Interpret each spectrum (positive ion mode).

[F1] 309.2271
57.034 = 6 C3H5O+;
59.050 = 100 C3H7O+;
60.053 = 3;
81.070 = 3;
107.086 = 3;
117.091 = 19 C6H13O2+;
175.133 = 4;
291.195 = 2
Best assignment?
C15H33O6+; most likely C15H32O6 as [M+H]+. No structure assigned. Class: Organooxygen compounds. Retention time: 3.1 min.
Structure candidates for C15H32O6 [M+H]+, most likely first: 0.28 PPG (5), CC(O)COC(C)COC(C)COC(C)COC(C)CO | 0.08 CC(O)COCC(C)OC(C)COCC(C)OC(C)CO | 0.04 CC(O)COC(C)COCC(C)OCC(C)OCC(C)O | 0.03 OCCCOCCCOCCCOCCCOCCCO | 0.57 none of these

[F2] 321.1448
86.097 = 2;
124.076 = 2;
136.076 = 4;
162.055 = 2;
164.071 = 3;
212.107 = 2;
215.082 = 2;
228.089 = 3;
243.113 = 23 C14H15N2O2+;
244.116 = 3;
257.129 = 20 C15H17N2O2+;
258.113 = 30 C15H16NO3+;
259.116 = 4;
285.123 = 100 C16H17N2O3+;
286.108 = 4;
286.127 = 18;
303.134 = 22 C16H19N2O4+;
304.118 = 9 C16H18NO5+;
304.137 = 5
What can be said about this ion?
C16H21N2O5+; most likely C16H20N2O5 as [M+H]+. No structure assigned. Retention time: 3.0 min.

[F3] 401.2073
72.081 = 94 C4H10N+;
73.084 = 5;
84.081 = 2;
86.097 = 9 C5H12N+;
89.060 = 3;
89.107 = 3;
91.889 = 5;
107.049 = 25 C7H7O+;
108.053 = 3;
123.044 = 23 C7H7O2+;
124.048 = 3;
149.060 = 9 C9H9O2+;
165.055 = 17 C9H9O3+;
178.086 = 2;
219.149 = 8 C13H19N2O+;
220.133 = 100 C13H18NO2+;
221.137 = 15;
235.144 = 4 C13H19N2O2+;
236.128 = 98 C13H18NO3+;
237.132 = 12;
237.160 = 86 C13H21N2O2+;
238.163 = 16;
253.155 = 93 C13H21N2O3+;
254.158 = 14;
379.094 = 2;
401.207 = 60 C22H29N2O5+ (precursor)
Which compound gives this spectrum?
C22H29N2O5+; most likely C22H28N2O5 as [M+H]+. No structure assigned. Class: Phenols. Retention time: 2.8 min.
Structure candidates for C22H28N2O5 [M+H]+, most likely first: 0.21 O=C(CCc1ccc(O)cc1)NCCCCNC(=O)CCc1ccc(O)c(O)c1 (in silico) | 0.79 none of these

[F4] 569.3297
70.066 = 20 C4H8N+;
72.081 = 23 C4H10N+;
73.029 = 7 C3H5O2+;
84.045 = 52 C4H6NO+;
86.097 = 45 C5H12N+;
87.044 = 8 C4H7O2+;
89.060 = 31 C4H9O2+;
101.071 = 100 C4H9N2O+;
118.086 = 14 C5H12NO2+;
129.066 = 12 C5H9N2O2+;
133.086 = 10 C6H13O3+;
136.880 = 6;
183.113 = 48 C9H15N2O2+;
184.117 = 7;
186.897 = 6;
197.130 = 6;
211.108 = 31 C10H15N2O3+;
214.155 = 8 C10H20N3O2+;
228.134 = 17 C10H18N3O3+;
229.154 = 11 C11H21N2O3+;
231.171 = 10 C11H23N2O3+;
311.172 = 7 C14H23N4O4+;
339.167 = 77 C15H23N4O5+;
340.169 = 12;
357.211 = 6;
442.191 = 5;
452.252 = 6;
506.617 = 6
Which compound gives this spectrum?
C26H45N6O8+; most likely C26H44N6O8 as [M+H]+. No structure assigned. Class: Polypeptides. Retention time: 3.0 min.
Structure candidates for C26H44N6O8 [M+H]+, most likely first: 0.06 CCC(C)C(NC(=O)C(CCC(N)=O)NC(=O)C(NC(=O)C1CCC(=O)N1)C(C)C)C(=O)NC(C(=O)O)C(C)C (in silico) | 0.05 CC(C)CC(NC(=O)C(CCC(N)=O)NC(=O)C(NC(=O)C1CCC(=O)N1)C(C)C)C(=O)NC(C(=O)O)C(C)C (in silico) | 0.89 none of these

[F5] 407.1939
67.055 = 9 C5H7+;
69.070 = 5 C5H9+;
70.065 = 6 C4H8N+;
79.054 = 7 C6H7+;
81.070 = 9 C6H9+;
84.081 = 5 C5H10N+;
86.097 = 10 C5H12N+;
87.044 = 7 C4H7O2+;
89.060 = 5;
91.054 = 7 C7H7+;
91.888 = 6;
93.070 = 7 C7H9+;
95.086 = 12 C7H11+;
107.086 = 5 C8H11+;
109.101 = 5 C8H13+;
119.086 = 9 C9H11+;
120.081 = 6 C8H10N+;
121.101 = 8 C9H13+;
124.076 = 8 C7H10NO+;
128.107 = 13 C7H14NO+;
131.086 = 8 C10H11+;
133.102 = 8 C10H13+;
145.101 = 5 C11H13+;
161.132 = 6 C12H17+;
164.070 = 5 C9H10NO2+;
174.053 = 7 C8H9NNaO2+;
189.127 = 4 C13H17O+;
407.194 = 100 C22H28N2NaO4+ (precursor)
Annotation?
C22H28N2NaO4+; most likely C22H28N2O4 as [M+Na]+. No structure assigned. This ion alone may not settle the call. Retention time: 3.0 min.

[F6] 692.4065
69.034 = 11 C4H5O+;
73.029 = 4;
73.065 = 4 C4H9O+;
77.980 = 2;
81.034 = 3;
83.049 = 6 C5H7O+;
85.028 = 3;
87.044 = 35 C4H7O2+;
89.060 = 100 C4H9O2+;
90.063 = 3;
91.889 = 3;
95.049 = 3;
99.044 = 26 C5H7O2+;
111.044 = 12 C6H7O2+;
113.060 = 3;
125.060 = 9 C7H9O2+;
129.055 = 4;
131.071 = 5 C6H11O3+;
133.086 = 55 C6H13O3+;
134.090 = 4;
137.060 = 4;
155.070 = 17 C8H11O3+;
173.081 = 5 C8H13O4+;
177.112 = 7 C8H17O4+;
199.098 = 3;
221.795 = 3;
288.187 = 3;
652.067 = 3
Annotation?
C30H62NO16+; most likely C30H58O16 as [M+NH4]+. No structure assigned. Retention time: 2.8 min.

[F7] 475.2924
70.065 = 66 C4H8N+;
71.069 = 5;
72.081 = 11 C4H10N+;
84.081 = 3;
86.097 = 4;
89.060 = 4;
91.888 = 4;
95.086 = 2;
120.081 = 26 C8H10N+;
155.903 = 3;
166.086 = 3;
219.149 = 11 C13H19N2O+;
229.155 = 100 C11H21N2O3+;
230.158 = 13;
247.145 = 3;
256.118 = 2;
290.100 = 3;
298.975 = 3;
307.129 = 3;
335.160 = 6 C17H23N2O5+;
376.223 = 3;
379.813 = 2
What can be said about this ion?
C25H39N4O5+; most likely C25H38N4O5 as [M+H]+. No structure assigned. Class: Polypeptides. Retention time: 3.1 min.
Structure candidates for C25H38N4O5 [M+H]+, most likely first: 0.08 CCC(C)C(NC(=O)C1CCCN1C(=O)C(Cc1ccccc1)NC(=O)C(N)C(C)C)C(=O)O (in silico) | 0.07 CC(C)CC(NC(=O)C1CCCN1C(=O)C(Cc1ccccc1)NC(=O)C(N)C(C)C)C(=O)O (in silico) | 0.85 none of these

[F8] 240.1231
55.055 = 4;
67.055 = 7 C5H7+;
81.070 = 4;
82.065 = 8 C5H8N+;
84.960 = 4;
85.065 = 10 C5H9O+;
91.888 = 4;
93.070 = 3;
97.065 = 4;
107.086 = 4 C8H11+;
121.102 = 3;
123.081 = 6 C8H11O+;
134.097 = 100 C9H12N+;
135.100 = 8;
148.112 = 17 C10H14N+;
149.097 = 4;
152.107 = 43 C9H14NO+;
161.133 = 3;
166.087 = 6 C9H12NO2+;
166.123 = 46 C10H16NO+;
167.126 = 6;
194.081 = 4 C10H12NO3+;
194.118 = 22 C11H16NO2+;
198.113 = 29 C10H16NO3+;
199.116 = 4;
212.128 = 55 C11H18NO3+;
213.132 = 8;
240.123 = 39 C12H18NO4+ (precursor)
What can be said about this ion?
Ion formula C12H18NO4+; adduct and structure open. Retention time: 3.1 min.

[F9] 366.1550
121.065 = 46 C8H9O+;
122.068 = 4;
123.044 = 100 C7H7O2+;
124.048 = 7;
149.060 = 100 C9H9O2+;
150.063 = 9;
165.055 = 3;
167.070 = 6 C9H11O3+;
208.097 = 5 C11H14NO3+;
226.108 = 5 C11H16NO4+
What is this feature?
C18H24NO7+; most likely C18H20O7 as [M+NH4]+. No structure assigned. Retention time: 3.0 min.

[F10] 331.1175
72.081 = 4;
81.070 = 3;
86.097 = 7;
123.044 = 16 C7H7O2+;
123.081 = 4 C8H11O+;
135.045 = 6 C8H7O2+;
137.060 = 6 C8H9O2+;
139.040 = 5 C7H7O3+;
149.060 = 4 C9H9O2+;
161.060 = 10 C10H9O2+;
179.071 = 5 C10H11O3+;
191.071 = 10 C11H11O3+;
203.071 = 6 C12H11O3+;
208.097 = 5;
211.076 = 10 C14H11O2+;
221.060 = 9 C15H9O2+;
225.091 = 7 C15H13O2+;
239.070 = 37 C15H11O3+;
240.074 = 8;
253.086 = 20 C16H13O3+;
254.089 = 4;
267.102 = 4 C17H15O3+;
271.097 = 100 C16H15O4+;
272.100 = 21;
281.081 = 4 C17H13O4+;
295.096 = 19 C18H15O4+;
313.107 = 38 C18H17O5+;
314.110 = 6
Identity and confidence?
C18H19O6+; most likely C18H18O6 as [M+H]+. No structure assigned. Retention time: 3.0 min.

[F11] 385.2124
70.065 = 3;
72.081 = 45 C4H10N+;
84.081 = 5 C5H10N+;
86.096 = 4;
91.889 = 3;
107.049 = 31 C7H7O+;
149.060 = 6 C9H9O2+;
177.055 = 3;
178.086 = 3;
219.149 = 7 C13H19N2O+;
220.133 = 100 C13H18NO2+;
221.137 = 15;
237.160 = 79 C13H21N2O2+;
238.164 = 11;
309.075 = 3;
385.215 = 30 C22H29N2O4+ (precursor)
Which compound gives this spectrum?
Ion formula C22H29N2O4+; adduct and structure open. Retention time: 3.0 min.

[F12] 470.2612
70.065 = 3;
72.081 = 20 C4H10N+;
83.061 = 5 C4H7N2+;
84.045 = 61 C4H6NO+;
86.097 = 21 C5H12N+;
101.071 = 100 C4H9N2O+;
102.074 = 6;
129.066 = 11 C5H9N2O2+;
132.102 = 19 C6H14NO2+;
138.092 = 3;
141.066 = 3;
155.118 = 4 C8H15N2O+;
183.113 = 68 C9H15N2O2+;
184.117 = 8;
193.098 = 3;
197.129 = 21 C10H17N2O2+;
198.133 = 3;
211.108 = 23 C10H15N2O3+;
212.111 = 3;
223.087 = 2;
228.135 = 7 C10H18N3O3+;
242.150 = 32 C11H20N3O3+;
243.134 = 35 C11H19N2O4+;
244.137 = 3;
260.161 = 11 C11H22N3O4+;
311.172 = 3;
339.166 = 36 C15H23N4O5+;
340.169 = 6
Identity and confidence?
C21H36N5O7+; most likely C21H35N5O7 as [M+H]+. No structure assigned. Class: Polypeptides. Retention time: 2.8 min.
